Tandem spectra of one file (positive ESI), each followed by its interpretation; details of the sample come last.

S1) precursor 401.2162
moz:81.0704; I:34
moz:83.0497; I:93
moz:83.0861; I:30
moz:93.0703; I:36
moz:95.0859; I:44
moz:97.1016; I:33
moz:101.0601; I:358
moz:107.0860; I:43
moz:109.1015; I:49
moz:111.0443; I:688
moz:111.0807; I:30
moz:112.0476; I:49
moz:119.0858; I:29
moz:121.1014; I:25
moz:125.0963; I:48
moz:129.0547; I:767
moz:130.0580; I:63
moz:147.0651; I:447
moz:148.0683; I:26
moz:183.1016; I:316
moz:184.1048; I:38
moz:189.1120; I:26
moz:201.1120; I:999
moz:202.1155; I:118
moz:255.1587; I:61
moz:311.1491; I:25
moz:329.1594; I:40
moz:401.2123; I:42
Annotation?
Ion formula C20H33O8+; adduct and structure open. Confidence 1.00. It comes off at 4.9 min.
Peaks:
- 83.0497: C5H7O+
- 95.0859: C7H11+
- 101.0601: C5H9O2+
- 107.0860: C8H11+
- 109.1015: C8H13+
- 111.0443: C6H7O2+
- 129.0547: C6H9O3+
- 147.0651: C6H11O4+
- 183.1016: C10H15O3+
- 201.1120: C10H17O4+
- 255.1587: C14H23O4+ loss of C6H10O4
- 329.1594: C16H25O7+ loss of C4H8O
- 401.2123: C20H33O8+ precursor

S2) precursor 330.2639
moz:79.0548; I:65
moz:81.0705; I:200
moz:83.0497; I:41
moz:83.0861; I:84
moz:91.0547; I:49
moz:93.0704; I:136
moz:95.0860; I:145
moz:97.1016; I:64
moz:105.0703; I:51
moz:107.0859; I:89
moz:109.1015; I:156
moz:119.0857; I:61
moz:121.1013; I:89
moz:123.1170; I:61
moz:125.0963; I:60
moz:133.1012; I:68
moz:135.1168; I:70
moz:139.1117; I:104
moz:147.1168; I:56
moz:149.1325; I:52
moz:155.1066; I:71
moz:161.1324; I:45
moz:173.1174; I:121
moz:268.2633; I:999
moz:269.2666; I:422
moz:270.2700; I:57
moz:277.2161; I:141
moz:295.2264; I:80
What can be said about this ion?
Ion formula C18H36NO4+; adduct and structure open. Confidence 1.00. It comes off at 4.9 min.
Peaks:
- 79.0548: C6H7+
- 81.0705: C6H9+
- 83.0497: C5H7O+
- 83.0861: C6H11+
- 91.0547: C7H7+
- 93.0704: C7H9+
- 95.0860: C7H11+
- 97.1016: C7H13+
- 105.0703: C8H9+
- 107.0859: C8H11+
- 109.1015: C8H13+
- 119.0857: C9H11+
- 121.1013: C9H13+
- 123.1170: C9H15+
- 133.1012: C10H13+ loss of C8H23NO4
- 135.1168: C10H15+ loss of C8H21NO4
- 139.1117: C9H15O+ loss of C9H21NO3
- 147.1168: C11H15+ loss of C7H21NO4
- 149.1325: C11H17+ loss of C7H19NO4
- 155.1066: C9H15O2+ loss of C9H21NO2
- 161.1324: C12H17+ loss of C6H19NO4
- 173.1174: C9H17O3+ loss of C9H19NO
- 268.2633: C17H34NO+ loss of CH2O3
- 277.2161: C18H29O2+ loss of 2 H2O + NH3
- 295.2264: C18H31O3+ loss of H2O + NH3

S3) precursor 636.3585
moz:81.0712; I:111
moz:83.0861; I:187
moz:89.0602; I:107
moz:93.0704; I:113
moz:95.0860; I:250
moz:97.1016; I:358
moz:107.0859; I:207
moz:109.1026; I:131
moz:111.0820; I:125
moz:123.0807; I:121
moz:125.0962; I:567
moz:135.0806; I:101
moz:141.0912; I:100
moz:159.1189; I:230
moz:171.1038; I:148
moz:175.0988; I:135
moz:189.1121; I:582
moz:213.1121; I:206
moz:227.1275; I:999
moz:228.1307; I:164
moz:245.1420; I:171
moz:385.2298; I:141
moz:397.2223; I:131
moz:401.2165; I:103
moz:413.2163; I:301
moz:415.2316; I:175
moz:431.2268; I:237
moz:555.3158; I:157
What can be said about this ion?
Ion C30H54NO13+, likely [M+NH4]+ of C30H50O13; structure open. Confidence 0.96. It comes off at 4.6 min.
Peaks:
- 83.0861: C6H11+
- 89.0602: C4H9O2+
- 93.0704: C7H9+
- 95.0860: C7H11+
- 97.1016: C7H13+
- 107.0859: C8H11+
- 141.0912: C8H13O2+
- 171.1038: C12H13N+•
- 175.0988: C11H13NO+•
- 189.1121: C9H17O4+
- 213.1121: C11H17O4+
- 227.1275: C12H19O4+
- 245.1420: C15H19NO2+•
- 397.2223: C21H33O7+
- 401.2165: C20H33O8+
- 413.2163: C21H33O8+
- 415.2316: C21H35O8+
- 431.2268: C21H35O9+
- 555.3158: C29H47O10+ loss of CH7NO3

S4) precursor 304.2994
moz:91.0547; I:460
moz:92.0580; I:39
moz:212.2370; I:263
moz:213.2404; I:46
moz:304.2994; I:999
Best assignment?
Benzododecinium, CCCCCCCCCCCC[N+](C)(C)Cc1ccccc1 or a close isomer (C21H38N, [M]+). Class: Benzene and substituted derivatives. Confidence 0.97. It comes off at 5.2 min.
Peaks:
- 91.0547: C7H7+
- 212.2370: C14H30N+ loss of C7H8
- 304.2994: C21H38N+ precursor
Chance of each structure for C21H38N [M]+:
- 97% Benzododecinium, CCCCCCCCCCCC[N+](C)(C)Cc1ccccc1
- 3% other

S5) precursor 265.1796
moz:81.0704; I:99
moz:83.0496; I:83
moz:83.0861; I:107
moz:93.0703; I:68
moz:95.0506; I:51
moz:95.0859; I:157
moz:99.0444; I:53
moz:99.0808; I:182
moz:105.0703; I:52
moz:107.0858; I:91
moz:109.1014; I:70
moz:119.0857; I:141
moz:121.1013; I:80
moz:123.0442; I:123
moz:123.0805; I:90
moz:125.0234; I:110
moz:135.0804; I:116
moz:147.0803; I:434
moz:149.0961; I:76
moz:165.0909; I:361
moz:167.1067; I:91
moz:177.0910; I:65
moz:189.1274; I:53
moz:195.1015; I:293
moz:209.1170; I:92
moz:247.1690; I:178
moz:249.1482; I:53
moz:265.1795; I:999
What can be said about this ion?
Ion formula C16H25O3+; adduct and structure open. Confidence 1.00. It comes off at 5.1 min.
Peaks:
- 81.0704: C6H9+ loss of C10H16O3
- 83.0496: C5H7O+ loss of C11H18O2
- 83.0861: C6H11+ loss of C10H14O3
- 93.0703: C7H9+ loss of C9H16O3
- 95.0859: C7H11+ loss of C9H14O3
- 99.0444: C5H7O2+ loss of C11H18O
- 99.0808: C6H11O+ loss of C10H14O2
- 105.0703: C8H9+ loss of C8H16O3
- 107.0858: C8H11+ loss of C8H14O3
- 109.1014: C8H13+ loss of C8H12O3
- 119.0857: C9H11+ loss of C7H14O3
- 121.1013: C9H13+ loss of C7H12O3
- 123.0442: C7H7O2+ loss of C9H18O
- 125.0234: C6H5O3+ loss of C10H20
- 147.0803: C10H11O+ loss of C6H14O2
- 149.0961: C10H13O+ loss of C6H12O2
- 165.0909: C10H13O2+ loss of C6H12O
- 167.1067: C10H15O2+ loss of C6H10O
- 177.0910: C11H13O2+ loss of C5H12O
- 189.1274: C13H17O+ loss of C3H8O2
- 195.1015: C11H15O3+ loss of C5H10
- 209.1170: C12H17O3+ loss of C4H8
- 247.1690: C16H23O2+ loss of H2O
- 249.1482: C15H21O3+ loss of CH4
- 265.1795: C16H25O3+ precursor

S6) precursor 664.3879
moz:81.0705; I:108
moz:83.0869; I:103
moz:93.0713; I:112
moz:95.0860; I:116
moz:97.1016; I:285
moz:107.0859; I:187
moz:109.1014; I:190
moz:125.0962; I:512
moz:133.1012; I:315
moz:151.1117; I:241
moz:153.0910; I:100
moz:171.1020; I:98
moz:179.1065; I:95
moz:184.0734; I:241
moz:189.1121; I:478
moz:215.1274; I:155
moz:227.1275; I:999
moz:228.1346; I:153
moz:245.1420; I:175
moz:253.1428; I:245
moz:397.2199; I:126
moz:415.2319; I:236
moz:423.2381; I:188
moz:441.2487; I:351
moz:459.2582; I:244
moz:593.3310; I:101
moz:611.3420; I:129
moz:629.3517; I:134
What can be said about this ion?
Ion C32H58NO13+, likely [M+NH4]+ of C32H54O13; structure open. Confidence 0.99. It comes off at 4.7 min.
Peaks:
- 81.0705: C6H9+
- 95.0860: C7H11+
- 97.1016: C7H13+
- 107.0859: C8H11+
- 109.1014: C8H13+
- 133.1012: C10H13+
- 151.1117: C10H15O+
- 153.0910: C9H13O2+
- 171.1020: C9H15O3+
- 179.1065: C11H15O2+
- 184.0734: C9H12O4+•
- 189.1121: C9H17O4+
- 215.1274: C11H19O4+
- 227.1275: C12H19O4+
- 245.1420: C15H19NO2+•
- 253.1428: C14H21O4+
- 415.2319: C21H35O8+
- 441.2487: C23H37O8+
- 459.2582: C23H39O9+
- 593.3310: C32H49O10+ loss of H9NO3
- 611.3420: C32H51O11+ loss of 2 H2O + NH3
- 629.3517: C32H53O12+ loss of H2O + NH3

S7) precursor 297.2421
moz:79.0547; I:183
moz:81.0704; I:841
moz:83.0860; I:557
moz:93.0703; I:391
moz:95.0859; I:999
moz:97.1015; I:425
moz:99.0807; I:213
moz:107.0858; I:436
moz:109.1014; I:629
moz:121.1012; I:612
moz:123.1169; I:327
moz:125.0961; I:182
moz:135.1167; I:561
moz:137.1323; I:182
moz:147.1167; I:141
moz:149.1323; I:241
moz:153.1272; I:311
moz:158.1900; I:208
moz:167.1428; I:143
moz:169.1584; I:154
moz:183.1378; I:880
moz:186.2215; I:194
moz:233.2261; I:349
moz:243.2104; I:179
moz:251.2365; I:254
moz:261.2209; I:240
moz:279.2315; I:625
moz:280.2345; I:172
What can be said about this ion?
Ion formula C18H33O3+; adduct and structure open. Confidence 1.00. It comes off at 5.5 min.
Peaks:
- 79.0547: C6H7+
- 81.0704: C6H9+
- 83.0860: C6H11+
- 93.0703: C7H9+
- 95.0859: C7H11+
- 97.1015: C7H13+
- 99.0807: C6H11O+ loss of C12H22O2
- 107.0858: C8H11+ loss of C10H22O3
- 109.1014: C8H13+ loss of C10H20O3
- 121.1012: C9H13+ loss of C9H20O3
- 123.1169: C9H15+ loss of C9H18O3
- 135.1167: C10H15+ loss of C8H18O3
- 137.1323: C10H17+ loss of C8H16O3
- 147.1167: C11H15+ loss of C7H18O3
- 149.1323: C11H17+ loss of C7H16O3
- 153.1272: C10H17O+ loss of C8H16O2
- 167.1428: C11H19O+ loss of C7H14O2
- 169.1584: C11H21O+ loss of C7H12O2
- 183.1378: C11H19O2+ loss of C7H14O
- 233.2261: C17H29+ loss of CH2O2 + H2O
- 243.2104: C18H27+ loss of 3 H2O
- 251.2365: C17H31O+ loss of CH2O2
- 261.2209: C18H29O+ loss of 2 H2O
- 279.2315: C18H31O2+ loss of H2O

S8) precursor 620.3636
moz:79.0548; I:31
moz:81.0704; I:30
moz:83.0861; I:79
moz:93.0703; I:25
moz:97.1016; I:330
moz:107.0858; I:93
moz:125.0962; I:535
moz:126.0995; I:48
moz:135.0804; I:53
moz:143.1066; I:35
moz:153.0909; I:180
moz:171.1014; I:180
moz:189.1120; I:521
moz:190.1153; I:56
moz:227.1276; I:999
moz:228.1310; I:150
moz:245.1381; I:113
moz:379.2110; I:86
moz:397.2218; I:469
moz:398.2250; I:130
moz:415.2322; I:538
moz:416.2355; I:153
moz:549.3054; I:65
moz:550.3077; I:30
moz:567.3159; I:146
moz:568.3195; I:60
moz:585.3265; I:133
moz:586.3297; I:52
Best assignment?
Ion formula probably C30H54NO12+. It comes off at 4.9 min.
Peaks:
- 83.0861: C6H11+
- 97.1016: C7H13+
- 107.0858: C8H11+
- 153.0909: C9H13O2+
- 171.1014: C9H15O3+
- 189.1120: C9H17O4+
- 227.1276: C12H19O4+
- 245.1381: C12H21O5+
- 397.2218: C21H33O7+
- 415.2322: C21H35O8+
- 549.3054: C30H45O9+ loss of H9NO3
- 567.3159: C30H47O10+ loss of 2 H2O + NH3
- 585.3265: C30H49O11+ loss of H2O + NH3

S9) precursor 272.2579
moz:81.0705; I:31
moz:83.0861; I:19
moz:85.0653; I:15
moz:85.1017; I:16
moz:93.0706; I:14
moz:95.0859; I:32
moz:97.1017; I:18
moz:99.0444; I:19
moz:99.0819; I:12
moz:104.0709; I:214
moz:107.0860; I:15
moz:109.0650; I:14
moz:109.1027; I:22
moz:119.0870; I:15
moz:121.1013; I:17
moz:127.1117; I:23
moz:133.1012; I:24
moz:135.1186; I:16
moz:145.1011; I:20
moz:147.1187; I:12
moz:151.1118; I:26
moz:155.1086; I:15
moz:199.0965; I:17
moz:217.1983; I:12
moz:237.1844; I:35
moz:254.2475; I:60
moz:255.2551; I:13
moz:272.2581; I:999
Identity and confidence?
Ion formula C16H34NO2+; adduct and structure open. Confidence 1.00. It comes off at 4.5 min.
Peaks:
- 81.0705: C6H9+ loss of C10H25NO2
- 83.0861: C6H11+ loss of C10H23NO2
- 85.0653: C5H9O+ loss of C11H25NO
- 85.1017: C6H13+ loss of C10H21NO2
- 93.0706: C7H9+ loss of C9H25NO2
- 95.0859: C7H11+ loss of C9H23NO2
- 97.1017: C7H13+ loss of C9H21NO2
- 99.0444: C5H7O2+ loss of C11H27N
- 104.0709: C4H10NO2+ loss of C12H24
- 107.0860: C8H11+ loss of C8H23NO2
- 109.0650: C7H9O+ loss of C9H25NO
- 121.1013: C9H13+ loss of C7H21NO2
- 127.1117: C8H15O+ loss of C8H19NO
- 133.1012: C10H13+ loss of C6H21NO2
- 254.2475: C16H32NO+ loss of H2O
- 272.2581: C16H34NO2+ precursor

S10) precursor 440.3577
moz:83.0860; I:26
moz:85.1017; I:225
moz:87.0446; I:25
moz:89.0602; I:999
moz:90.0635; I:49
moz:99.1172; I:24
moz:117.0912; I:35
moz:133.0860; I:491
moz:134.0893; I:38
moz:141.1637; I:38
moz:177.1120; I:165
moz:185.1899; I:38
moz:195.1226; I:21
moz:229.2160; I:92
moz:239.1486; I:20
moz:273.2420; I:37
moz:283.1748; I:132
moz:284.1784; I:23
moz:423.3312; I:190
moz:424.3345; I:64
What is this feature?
Ion C22H50NO7+, likely [M+NH4]+ of C22H46O7; structure open. Confidence 1.00. It comes off at 5.2 min.
Peaks:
- 85.1017: C6H13+
- 89.0602: C4H9O2+
- 133.0860: C6H13O3+
- 177.1120: C8H17O4+
- 229.2160: C14H29O2+
- 283.1748: C12H27O7+ loss of C10H23N
- 423.3312: C22H47O7+ loss of NH3
Chance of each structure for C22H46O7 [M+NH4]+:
- 45% CCCCCCCCCCOCCOCCOCCOCCOCCOCCO
- 6% CC(C)CCCCCCCOCCOCCOCCOCCOCCOCCO
- 49% other

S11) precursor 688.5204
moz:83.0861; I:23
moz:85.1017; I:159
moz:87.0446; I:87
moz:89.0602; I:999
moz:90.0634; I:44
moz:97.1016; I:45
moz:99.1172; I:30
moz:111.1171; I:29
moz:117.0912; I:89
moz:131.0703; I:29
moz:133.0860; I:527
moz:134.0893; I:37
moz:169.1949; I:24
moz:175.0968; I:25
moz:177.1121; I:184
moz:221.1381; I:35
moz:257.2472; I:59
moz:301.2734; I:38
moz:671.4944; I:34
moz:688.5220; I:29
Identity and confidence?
Level 3: related to the [M+NH4]+ ion of Polidocanol, CCCCCCCCCCCCOCCOCCOCCOCCOCCOCCOCCOCCOCCO, with +C4H8O2 (+88.0524 Da). (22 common, 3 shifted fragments) Likely C34H70O12, observed as [M+NH4]+. Treat the relationship as a lead only. It comes off at 5.5 min.
Peaks:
- 83.0861: C6H11+
- 85.1017: C6H13+
- 87.0446: C4H7O2+
- 89.0602: C4H9O2+
- 97.1016: C7H13+
- 99.1172: C7H15+
- 111.1171: C8H15+
- 117.0912: C6H13O2+
- 131.0703: C6H11O3+
- 133.0860: C6H13O3+
- 169.1949: C12H25+
- 175.0968: C8H15O4+
- 177.1121: C8H17O4+
- 221.1381: C10H21O5+
- 257.2472: C16H33O2+
- 301.2734: C18H37O3+
- 671.4944: C34H71O12+ loss of NH3
- 688.5220: C34H74NO12+ precursor

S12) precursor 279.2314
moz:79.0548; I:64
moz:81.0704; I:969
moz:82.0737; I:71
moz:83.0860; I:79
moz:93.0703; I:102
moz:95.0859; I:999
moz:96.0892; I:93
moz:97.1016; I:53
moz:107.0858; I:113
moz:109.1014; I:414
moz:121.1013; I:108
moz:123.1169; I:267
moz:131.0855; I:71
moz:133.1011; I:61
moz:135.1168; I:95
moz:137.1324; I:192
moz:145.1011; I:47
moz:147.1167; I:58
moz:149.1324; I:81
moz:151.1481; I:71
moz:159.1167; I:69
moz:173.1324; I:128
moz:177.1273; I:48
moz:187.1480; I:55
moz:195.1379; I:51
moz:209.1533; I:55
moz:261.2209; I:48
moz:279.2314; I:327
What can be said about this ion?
FA 18:3, C18H30O2, [M+H]+ (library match). It comes off at 5.2 min.
Peaks:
- 79.0548: C6H7+
- 81.0704: C6H9+ loss of C12H22O2
- 83.0860: C6H11+ loss of C12H20O2
- 93.0703: C7H9+ loss of C11H22O2
- 95.0859: C7H11+ loss of C11H20O2
- 97.1016: C7H13+ loss of C11H18O2
- 107.0858: C8H11+ loss of C10H20O2
- 109.1014: C8H13+ loss of C10H18O2
- 121.1013: C9H13+ loss of C9H18O2
- 123.1169: C9H15+ loss of C9H16O2
- 131.0855: C10H11+ loss of C8H20O2
- 133.1011: C10H13+ loss of C8H18O2
- 135.1168: C10H15+ loss of C8H16O2
- 137.1324: C10H17+ loss of C8H14O2
- 145.1011: C11H13+ loss of C7H18O2
- 147.1167: C11H15+ loss of C7H16O2
- 149.1324: C11H17+ loss of C7H14O2
- 151.1481: C11H19+ loss of C7H12O2
- 177.1273: C12H17O+ loss of C6H14O
- 195.1379: C12H19O2+ loss of C6H12
- 209.1533: C13H21O2+ loss of C5H10
- 261.2209: C18H29O+ loss of H2O
- 279.2314: C18H31O2+ precursor

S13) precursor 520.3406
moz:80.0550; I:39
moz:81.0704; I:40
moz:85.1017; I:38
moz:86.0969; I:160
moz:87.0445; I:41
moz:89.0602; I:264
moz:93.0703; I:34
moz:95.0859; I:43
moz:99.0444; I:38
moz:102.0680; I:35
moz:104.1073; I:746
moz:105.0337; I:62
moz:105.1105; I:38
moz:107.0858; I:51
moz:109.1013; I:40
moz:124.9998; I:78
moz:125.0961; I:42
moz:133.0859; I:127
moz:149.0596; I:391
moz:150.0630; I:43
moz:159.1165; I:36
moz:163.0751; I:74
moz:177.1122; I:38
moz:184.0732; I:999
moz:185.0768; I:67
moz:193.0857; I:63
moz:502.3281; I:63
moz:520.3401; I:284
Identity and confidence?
lysophosphatidylcholine; LPC 18:2; C26H50NO7P; [M+H]+. It comes off at 5.1 min.
Peaks:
- 81.0704: C6H9+
- 86.0969: C5H12N+
- 87.0445: C4H7O2+
- 95.0859: C7H11+
- 104.1073: C5H14NO+
- 105.0337: C7H5O+
- 107.0858: C8H11+
- 109.1013: C8H13+
- 124.9998: C2H6O4P+
- 149.0596: C9H9O2+
- 163.0751: C10H11O2+
- 184.0732: C5H15NO4P+
- 193.0857: C11H13O3+
- 502.3281: C26H49NO6P+ loss of H2O
- 520.3401: C26H51NO7P+ precursor

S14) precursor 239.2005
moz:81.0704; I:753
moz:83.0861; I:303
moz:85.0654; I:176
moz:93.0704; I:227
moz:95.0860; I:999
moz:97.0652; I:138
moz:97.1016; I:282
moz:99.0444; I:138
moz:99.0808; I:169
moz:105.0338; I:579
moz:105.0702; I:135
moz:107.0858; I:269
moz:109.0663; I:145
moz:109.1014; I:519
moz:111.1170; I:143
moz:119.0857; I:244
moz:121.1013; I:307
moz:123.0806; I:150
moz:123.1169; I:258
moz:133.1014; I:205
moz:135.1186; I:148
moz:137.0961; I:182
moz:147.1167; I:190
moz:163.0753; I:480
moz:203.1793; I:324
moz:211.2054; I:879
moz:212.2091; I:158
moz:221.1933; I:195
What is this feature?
Ion formula C15H27O2+; adduct and structure open. Confidence 1.00. It comes off at 4.6 min.
Peaks:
- 81.0704: C6H9+ loss of C9H18O2
- 83.0861: C6H11+ loss of C9H16O2
- 85.0654: C5H9O+ loss of C10H18O
- 93.0704: C7H9+ loss of C8H18O2
- 95.0860: C7H11+ loss of C8H16O2
- 97.0652: C6H9O+ loss of C9H18O
- 97.1016: C7H13+ loss of C8H14O2
- 99.0444: C5H7O2+ loss of C10H20
- 99.0808: C6H11O+ loss of C9H16O
- 105.0702: C8H9+ loss of C7H18O2
- 107.0858: C8H11+ loss of C7H16O2
- 109.1014: C8H13+ loss of C7H14O2
- 111.1170: C8H15+ loss of C7H12O2
- 119.0857: C9H11+ loss of C6H16O2
- 121.1013: C9H13+ loss of C6H14O2
- 123.1169: C9H15+ loss of C6H12O2
- 137.0961: C9H13O+ loss of C6H14O
- 203.1793: C15H23+ loss of 2 H2O
- 211.2054: C14H27O+ loss of CO

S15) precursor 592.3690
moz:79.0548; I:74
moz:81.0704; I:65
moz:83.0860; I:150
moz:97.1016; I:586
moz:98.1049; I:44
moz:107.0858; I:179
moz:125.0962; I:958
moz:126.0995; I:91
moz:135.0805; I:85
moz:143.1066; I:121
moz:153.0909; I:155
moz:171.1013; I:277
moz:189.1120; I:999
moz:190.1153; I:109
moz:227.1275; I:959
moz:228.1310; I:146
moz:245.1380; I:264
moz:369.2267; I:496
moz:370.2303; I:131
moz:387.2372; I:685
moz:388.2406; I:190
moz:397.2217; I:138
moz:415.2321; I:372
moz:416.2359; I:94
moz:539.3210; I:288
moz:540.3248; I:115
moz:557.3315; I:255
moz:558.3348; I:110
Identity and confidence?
Ion C29H54NO11+, likely [M+NH4]+ of C29H50O11; structure open. Confidence 1.00. It comes off at 4.8 min.
Peaks:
- 79.0548: C6H7+
- 81.0704: C6H9+
- 83.0860: C6H11+
- 97.1016: C7H13+
- 107.0858: C8H11+
- 143.1066: C8H15O2+
- 153.0909: C9H13O2+
- 171.1013: C9H15O3+
- 189.1120: C9H17O4+
- 227.1275: C12H19O4+
- 245.1380: C12H21O5+
- 369.2267: C20H33O6+
- 387.2372: C20H35O7+
- 415.2321: C21H35O8+ loss of C8H19NO3
- 539.3210: C29H47O9+ loss of 2 H2O + NH3
- 557.3315: C29H49O10+ loss of H2O + NH3

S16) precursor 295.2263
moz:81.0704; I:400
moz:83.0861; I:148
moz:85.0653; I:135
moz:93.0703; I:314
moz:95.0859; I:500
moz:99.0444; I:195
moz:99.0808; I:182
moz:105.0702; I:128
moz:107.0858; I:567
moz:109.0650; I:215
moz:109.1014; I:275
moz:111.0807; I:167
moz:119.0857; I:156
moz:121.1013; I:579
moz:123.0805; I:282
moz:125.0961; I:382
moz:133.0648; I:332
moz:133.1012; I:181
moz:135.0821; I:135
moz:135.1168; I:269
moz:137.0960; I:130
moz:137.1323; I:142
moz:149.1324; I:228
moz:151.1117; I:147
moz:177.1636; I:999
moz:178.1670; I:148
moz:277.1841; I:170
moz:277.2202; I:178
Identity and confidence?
Ion C18H31O3+, likely [M+H]+ of C18H30O3; structure open. Confidence 0.94. It comes off at 4.6 min.
Peaks:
- 81.0704: C6H9+
- 83.0861: C6H11+
- 85.0653: C5H9O+
- 93.0703: C7H9+
- 95.0859: C7H11+
- 99.0444: C5H7O2+ loss of C13H24O
- 99.0808: C6H11O+ loss of C12H20O2
- 105.0702: C8H9+ loss of C10H22O3
- 107.0858: C8H11+ loss of C10H20O3
- 109.0650: C7H9O+ loss of C11H22O2
- 109.1014: C8H13+ loss of C10H18O3
- 111.0807: C7H11O+ loss of C11H20O2
- 119.0857: C9H11+ loss of C9H20O3
- 121.1013: C9H13+ loss of C9H18O3
- 133.0648: C9H9O+ loss of C9H22O2
- 133.1012: C10H13+ loss of C8H18O3
- 135.1168: C10H15+ loss of C8H16O3
- 137.0960: C9H13O+ loss of C9H18O2
- 137.1323: C10H17+ loss of C8H14O3
- 149.1324: C11H17+ loss of C7H14O3
- 151.1117: C10H15O+ loss of C8H16O2
- 177.1636: C13H21+ loss of C5H10O3

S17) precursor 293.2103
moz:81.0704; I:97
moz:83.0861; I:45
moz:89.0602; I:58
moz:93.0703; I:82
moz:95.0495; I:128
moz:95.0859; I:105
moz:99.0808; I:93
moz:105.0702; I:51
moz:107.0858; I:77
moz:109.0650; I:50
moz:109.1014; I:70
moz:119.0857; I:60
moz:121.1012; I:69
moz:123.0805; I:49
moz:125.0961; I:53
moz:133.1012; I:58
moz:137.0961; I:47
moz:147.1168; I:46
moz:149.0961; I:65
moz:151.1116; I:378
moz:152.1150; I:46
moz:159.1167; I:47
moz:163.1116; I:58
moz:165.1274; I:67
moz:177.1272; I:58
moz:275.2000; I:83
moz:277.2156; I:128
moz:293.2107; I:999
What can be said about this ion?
Ion formula C18H29O3+; adduct and structure open. Confidence 1.00. It comes off at 5.1 min.
Peaks:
- 81.0704: C6H9+
- 83.0861: C6H11+
- 93.0703: C7H9+
- 95.0495: C6H7O+ loss of C12H22O2
- 95.0859: C7H11+ loss of C11H18O3
- 99.0808: C6H11O+ loss of C12H18O2
- 105.0702: C8H9+ loss of C10H20O3
- 107.0858: C8H11+ loss of C10H18O3
- 109.0650: C7H9O+ loss of C11H20O2
- 109.1014: C8H13+ loss of C10H16O3
- 119.0857: C9H11+ loss of C9H18O3
- 121.1012: C9H13+ loss of C9H16O3
- 133.1012: C10H13+ loss of C8H16O3
- 137.0961: C9H13O+ loss of C9H16O2
- 147.1168: C11H15+ loss of C7H14O3
- 149.0961: C10H13O+ loss of C8H16O2
- 151.1116: C10H15O+ loss of C8H14O2
- 159.1167: C12H15+ loss of C6H14O3
- 163.1116: C11H15O+ loss of C7H14O2
- 165.1274: C11H17O+ loss of C7H12O2
- 177.1272: C12H17O+ loss of C6H12O2
- 275.2000: C18H27O2+ loss of H2O
- 293.2107: C18H29O3+ precursor

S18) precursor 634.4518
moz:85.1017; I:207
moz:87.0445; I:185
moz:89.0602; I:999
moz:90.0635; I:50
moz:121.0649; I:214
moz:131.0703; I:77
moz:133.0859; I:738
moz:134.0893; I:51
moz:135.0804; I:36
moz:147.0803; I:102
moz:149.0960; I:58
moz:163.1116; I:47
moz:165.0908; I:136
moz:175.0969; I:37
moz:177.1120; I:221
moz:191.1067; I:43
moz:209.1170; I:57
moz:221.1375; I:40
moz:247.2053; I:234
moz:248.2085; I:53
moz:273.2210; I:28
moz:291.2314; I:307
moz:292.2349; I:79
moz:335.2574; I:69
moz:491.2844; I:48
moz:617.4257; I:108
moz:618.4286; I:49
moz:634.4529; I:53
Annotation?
Nonoxynol-9, C33H60O10, [M+NH4]+, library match (level 2). SMILES c1cc(OCCOCCOCCOCCOCCOCCOCCOCCOCCO)ccc1CCCCCCCCC Stereochemistry is not determined. It comes off at 5.4 min.
Peaks:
- 85.1017: C6H13+
- 87.0445: C4H7O2+
- 89.0602: C4H9O2+
- 121.0649: C8H9O+
- 131.0703: C6H11O3+
- 133.0859: C6H13O3+
- 147.0803: C10H11O+
- 149.0960: C10H13O+
- 163.1116: C11H15O+
- 165.0908: C10H13O2+
- 175.0969: C8H15O4+
- 177.1120: C8H17O4+
- 191.1067: C12H15O2+
- 209.1170: C12H17O3+
- 221.1375: C10H21O5+
- 247.2053: C17H27O+
- 273.2210: C19H29O+
- 291.2314: C19H31O2+
- 335.2574: C21H35O3+
- 491.2844: C24H43O10+ loss of C9H21N
- 617.4257: C33H61O10+ loss of NH3
- 634.4529: C33H64NO10+ precursor

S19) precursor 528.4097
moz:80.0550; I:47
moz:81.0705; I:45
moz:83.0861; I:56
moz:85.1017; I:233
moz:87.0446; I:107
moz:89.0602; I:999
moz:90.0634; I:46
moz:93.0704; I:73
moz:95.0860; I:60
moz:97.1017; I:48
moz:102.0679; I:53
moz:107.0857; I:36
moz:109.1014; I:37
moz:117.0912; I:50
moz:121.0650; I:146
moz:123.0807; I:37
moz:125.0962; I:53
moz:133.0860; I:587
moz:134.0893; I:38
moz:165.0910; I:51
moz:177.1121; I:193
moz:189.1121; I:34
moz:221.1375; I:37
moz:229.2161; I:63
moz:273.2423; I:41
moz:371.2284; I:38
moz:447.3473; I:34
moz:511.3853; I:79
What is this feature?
Ion C26H58NO9+, likely [M+NH4]+ of C26H54O9; structure open. Class: Organooxygen compounds. Confidence 0.91. It comes off at 5.3 min.
Peaks:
- 81.0705: C6H9+
- 83.0861: C6H11+
- 85.1017: C6H13+
- 87.0446: C4H7O2+
- 89.0602: C4H9O2+
- 93.0704: C7H9+
- 95.0860: C7H11+
- 97.1017: C7H13+
- 117.0912: C6H13O2+
- 121.0650: C8H9O+
- 133.0860: C6H13O3+
- 165.0910: C10H13O2+
- 177.1121: C8H17O4+
- 229.2161: C14H29O2+
- 273.2423: C16H33O3+
- 511.3853: C26H55O9+ loss of NH3
Chance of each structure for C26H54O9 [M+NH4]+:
- 47% CCCCCCCCCCOCCOCCOCCOCCOCCOCCOCCOCCO
- 8% CC(C)CCCCCCCOCCOCCOCCOCCOCCOCCOCCOCCO
- 4% CCCCCC(CCC)COCCOCCOCCOCCOCCOCCOCCOCCO
- 41% other

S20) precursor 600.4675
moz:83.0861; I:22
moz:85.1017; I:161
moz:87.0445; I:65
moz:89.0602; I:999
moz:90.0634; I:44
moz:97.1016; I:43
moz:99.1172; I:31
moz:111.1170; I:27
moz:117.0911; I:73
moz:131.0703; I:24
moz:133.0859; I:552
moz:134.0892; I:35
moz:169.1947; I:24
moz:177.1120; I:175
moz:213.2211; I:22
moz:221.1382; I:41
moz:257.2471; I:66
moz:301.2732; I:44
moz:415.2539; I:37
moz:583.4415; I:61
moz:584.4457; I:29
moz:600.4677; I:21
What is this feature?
Ion C30H66NO10+, likely [M+NH4]+ of C30H62O10; structure open. Confidence 0.97. It comes off at 5.5 min.
Peaks:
- 85.1017: C6H13+
- 87.0445: C4H7O2+
- 89.0602: C4H9O2+
- 97.1016: C7H13+
- 117.0911: C6H13O2+
- 133.0859: C6H13O3+
- 177.1120: C8H17O4+
- 221.1382: C10H21O5+
- 257.2471: C16H33O2+
- 301.2732: C18H37O3+
- 583.4415: C30H63O10+ loss of NH3
- 600.4677: C30H66NO10+ precursor
Chance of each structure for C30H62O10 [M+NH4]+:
- 51% CCCCCCCCCCOCC(C)OCC(C)OCCOCCOCCOCCOCCOCCOCCO
- 3% Polidocanol, CCCCCCCCCCCCOCCOCCOCCOCCOCCOCCOCCOCCOCCO
- 46% other

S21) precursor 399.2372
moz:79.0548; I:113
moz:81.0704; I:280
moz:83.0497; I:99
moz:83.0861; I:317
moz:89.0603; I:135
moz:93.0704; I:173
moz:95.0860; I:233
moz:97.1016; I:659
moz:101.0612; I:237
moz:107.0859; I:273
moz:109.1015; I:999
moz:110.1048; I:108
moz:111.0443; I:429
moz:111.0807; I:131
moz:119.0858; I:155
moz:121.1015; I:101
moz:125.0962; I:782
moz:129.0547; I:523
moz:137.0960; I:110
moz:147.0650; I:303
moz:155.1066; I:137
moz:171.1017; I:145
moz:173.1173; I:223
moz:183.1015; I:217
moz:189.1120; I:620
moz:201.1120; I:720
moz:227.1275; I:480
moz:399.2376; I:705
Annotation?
Ion formula C21H35O7+; adduct and structure open. Possibly formed in the source. Confidence 0.93. It comes off at 5.1 min.
Peaks:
- 79.0548: C6H7+
- 81.0704: C6H9+
- 83.0497: C5H7O+
- 83.0861: C6H11+
- 89.0603: C4H9O2+
- 93.0704: C7H9+
- 95.0860: C7H11+
- 97.1016: C7H13+
- 107.0859: C8H11+
- 109.1015: C8H13+
- 111.0443: C6H7O2+
- 111.0807: C7H11O+
- 119.0858: C9H11+
- 121.1015: C9H13+
- 129.0547: C6H9O3+
- 137.0960: C9H13O+
- 147.0650: C6H11O4+
- 155.1066: C9H15O2+
- 171.1017: C9H15O3+
- 173.1173: C9H17O3+
- 183.1015: C10H15O3+
- 189.1120: C9H17O4+
- 201.1120: C10H17O4+ loss of C11H18O3
- 227.1275: C12H19O4+ loss of C9H16O3
- 399.2376: C21H35O7+ precursor

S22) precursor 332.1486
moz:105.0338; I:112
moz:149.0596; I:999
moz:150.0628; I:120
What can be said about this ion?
Diethylene glycol dibenzoate, O=C(OCCOCCOC(=O)c1ccccc1)c1ccccc1; C18H18O5, [M+NH4]+. No standard was run. Class: Benzene and substituted derivatives. Confidence 0.97. It comes off at 5.0 min.
Peaks:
- 105.0338: C7H5O+ benzoyl
- 149.0596: C9H9O2+ loss of C9H13NO3
Chance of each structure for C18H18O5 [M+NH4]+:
- 97% Diethylene glycol dibenzoate, O=C(OCCOCCOC(=O)c1ccccc1)c1ccccc1
- 3% other

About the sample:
Organism or sample type: Homo sapiens
Mass spectrometer: Q Exactive
Preparation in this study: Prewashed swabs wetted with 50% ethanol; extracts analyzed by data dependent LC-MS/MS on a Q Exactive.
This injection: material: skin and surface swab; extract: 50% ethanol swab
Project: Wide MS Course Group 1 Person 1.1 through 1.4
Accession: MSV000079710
